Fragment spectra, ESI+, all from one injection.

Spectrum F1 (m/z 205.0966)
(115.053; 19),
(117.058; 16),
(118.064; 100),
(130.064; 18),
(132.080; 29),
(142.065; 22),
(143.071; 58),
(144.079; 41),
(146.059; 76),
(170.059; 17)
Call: [M+H]+, C11H12N2O2, NC(Cc1c[nH]c2ccccc12)C(=O)O, Tryptophan [level 2]. RT = 59 s.
Annotated peaks: 170.059: C11H8NO+ (loss of H2O + NH3); 146.059: C9H8NO+ (loss of C2H5NO); 144.079: C10H10N+ (loss of CH3NO2); 142.065: C10H8N+ (loss of CH5NO2); 132.080: C9H10N+ from *Cc1c[nH]c2ccccc12; 130.064: C9H8N+ indolylmethyl (quinolinium); 118.064: C8H8N+ from *c1c[nH]c2ccccc12; 115.053: C9H7+ (loss of C2H6N2O2)

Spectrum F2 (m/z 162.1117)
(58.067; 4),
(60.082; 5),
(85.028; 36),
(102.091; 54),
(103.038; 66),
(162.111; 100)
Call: Composition C7H16NO3+; not identified further. RT = 16 s.
Annotated peaks: 162.111: C7H16NO3+ precursor; 103.038: C4H7O3+ (loss of C3H9N); 102.091: C5H12NO+ (loss of C2H4O2); 85.028: C4H5O2+ (loss of C3H11NO); 60.082: C3H10N+ (loss of C4H6O3)

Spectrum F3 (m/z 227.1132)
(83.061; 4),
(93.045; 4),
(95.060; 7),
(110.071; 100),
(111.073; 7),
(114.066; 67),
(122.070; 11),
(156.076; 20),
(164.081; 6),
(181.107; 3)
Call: C9H14N4O3, [M+H]+: Carnosine or an isomer (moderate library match). NCCC(O)=NC(Cc1cnc[nH]1)C(=O)O. RT = 15 s.
Annotated peaks: 181.107: C8H13N4O+ (loss of CH2O2); 164.081: C8H10N3O+ (loss of CH5NO2); 156.076: C6H10N3O2+ (loss of C3H5NO); 122.070: C6H8N3+ (loss of C3H7NO3); 110.071: C5H8N3+ (loss of C4H7NO3); 95.060: C5H7N2+ (loss of C4H8N2O3); 93.045: C5H5N2+ (loss of C4H10N2O3); 83.061: C4H7N2+ (loss of C5H8N2O3)

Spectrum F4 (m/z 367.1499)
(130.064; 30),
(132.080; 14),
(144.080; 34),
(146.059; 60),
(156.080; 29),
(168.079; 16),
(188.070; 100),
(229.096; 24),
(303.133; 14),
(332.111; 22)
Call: Tentative: 1-beta-D-Glucopyranosyl-L-tryptophan (C17H22N2O7, [M+H]+), NC(Cc1cn(C2OC(CO)C(O)C(O)C2O)c2ccccc12)C(=O)O, or a close isomer. RT = 55 s.
Annotated peaks: 332.111: C17H18NO6+ (loss of H2O + NH3); 303.133: C16H19N2O4+ (loss of CH2O2 + H2O); 229.096: C13H13N2O2+ (loss of C4H10O5); 188.070: C11H10NO2+ (loss of C6H13NO5); 168.079: C12H10N+ (loss of C5H13NO7); 156.080: C11H10N+; 146.059: C9H8NO+; 144.080: C10H10N+; 132.080: C9H10N+; 130.064: C9H8N+

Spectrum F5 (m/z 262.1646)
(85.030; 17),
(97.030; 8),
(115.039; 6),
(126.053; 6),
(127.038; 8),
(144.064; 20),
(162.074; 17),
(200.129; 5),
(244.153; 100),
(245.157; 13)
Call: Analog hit: a known compound | CCC(C)C(C)NC(C=O)C(O)C(O)C(O)CO | [M+H]+ | delta -2.0157 | -H2. (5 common, 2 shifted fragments) Ion C12H24NO5+, neutral C12H23NO5. Likely change: two fewer hydrogens (one more ring or double bond). The scaffold is a hypothesis. RT = 27 s.
Annotated peaks: 244.153: C12H22NO4+ (loss of H2O); 162.074: C6H12NO4+ (loss of C6H12O); 144.064: C6H10NO3+ (loss of C6H14O2); 127.038: C6H7O3+ (loss of C6H17NO2); 115.039: C5H7O3+ (loss of C7H17NO2)

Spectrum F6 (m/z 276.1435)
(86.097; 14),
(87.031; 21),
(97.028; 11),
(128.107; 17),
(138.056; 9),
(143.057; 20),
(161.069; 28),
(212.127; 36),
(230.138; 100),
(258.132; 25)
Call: Composition C12H22NO6+; not identified further. RT = 24 s.
Annotated peaks: 258.132: C12H20NO5+ (loss of H2O); 230.138: C11H20NO4+ (loss of CH2O2); 212.127: C11H18NO3+ (loss of CH2O2 + H2O); 128.107: C7H14NO+ (loss of C5H8O5); 97.028: C5H5O2+ (loss of C7H17NO4); 86.097: C5H12N+ (loss of C7H10O6)

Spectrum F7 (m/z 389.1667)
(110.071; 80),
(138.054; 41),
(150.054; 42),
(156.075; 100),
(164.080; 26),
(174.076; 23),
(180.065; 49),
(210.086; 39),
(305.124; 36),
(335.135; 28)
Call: Likely formula C15H24N4O8 ([M+H]+, ion C15H25N4O8+). Likely class: Peptidomimetics. RT = 19 s.
Possible structures for C15H24N4O8 [M+H]+ (probability): O=C(CCNCC(=O)C(O)C(O)C(O)CO)NC(Cc1cnc[nH]1)C(=O)O (in silico) 0.17; O=C(CCNCC1(O)OC(CO)C(O)C1O)NC(Cc1cnc[nH]1)C(=O)O (in silico) 0.03; something else 0.80
Annotated peaks: 335.135: C15H19N4O5+ (loss of 3 H2O); 210.086: C9H12N3O3+ (loss of C6H13NO5); 180.065: C9H10NO3+; 174.076: C7H12NO4+; 164.080: C8H10N3O+; 156.075: C6H10N3O2+; 150.054: C8H8NO2+; 138.054: C7H8NO2+; 110.071: C5H8N3+

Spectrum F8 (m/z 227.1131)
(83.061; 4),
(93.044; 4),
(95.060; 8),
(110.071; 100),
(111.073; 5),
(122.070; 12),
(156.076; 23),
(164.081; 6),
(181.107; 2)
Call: Putatively Carnosine (C9H14N4O3, [M+H]+): NCCC(O)=NC(Cc1cnc[nH]1)C(=O)O. RT = 13 s.
Annotated peaks: 181.107: C8H13N4O+ (loss of CH2O2); 164.081: C8H10N3O+ (loss of CH5NO2); 156.076: C6H10N3O2+ (loss of C3H5NO); 122.070: C6H8N3+ (loss of C3H7NO3); 110.071: C5H8N3+ histidine immonium; 95.060: C5H7N2+ (loss of C4H8N2O3); 93.044: C5H5N2+ (loss of C4H10N2O3); 83.061: C4H7N2+ from *Cc1cnc[nH]1

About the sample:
Source given for the study: food metagenome
MS platform: maXis
Preparation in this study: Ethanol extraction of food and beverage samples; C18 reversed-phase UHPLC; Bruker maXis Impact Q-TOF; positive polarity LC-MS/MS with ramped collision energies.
Material: food and beverage
Method: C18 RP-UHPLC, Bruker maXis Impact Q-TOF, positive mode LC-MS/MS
Extract: ethanol
Study: Global Foodomics dataset 3500
